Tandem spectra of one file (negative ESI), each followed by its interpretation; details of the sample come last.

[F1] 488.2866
strong (>30%): 61.988 253.217 [C16H29O2-]
medium (5-30%): 253.093 [C9H17O8-]
weak (<5%): 59.014 [C2H3O2-] 71.014 101.025
Annotation: Level 4: C24H42NO9-. Collision energy 27.5.

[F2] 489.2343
strong (>30%): 59.014 [C2H3O2-]
weak (<5%): 71.014 [C3H3O2-] 101.025 133.014 135.045 387.203 [C19H31O8-] 429.214
Annotation: Ion formula C23H37O11-; adduct and structure open. Estimated probability 0.92. Collision energy 27.5.

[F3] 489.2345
strong (>30%): 59.014 [C2H3O2-]
medium (5-30%): 71.014 [C3H3O2-] 101.025 [C4H5O3-] 121.030 [C7H5O2-] 133.015 [C4H5O5-] 135.045 [C8H7O2-] 136.017 151.040 [C8H7O3-] 327.124
weak (<5%): 61.988 73.029 85.030 89.025 96.960 113.025 115.004 [C4H3O4-] 161.046 [C6H9O5-] 179.035 203.057 207.139 225.150 [C13H21O3-] 387.203 [C19H31O8-] 429.212
Annotation: Ion formula C23H37O11-; adduct and structure open. Estimated probability 0.92. Collision energy 27.5.

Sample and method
Source given for the study: Raphanus sativus
Instrument: Q Exactive
Title: Reference metabolome of Raphanus sativus, several tissues, redundant spectra removed
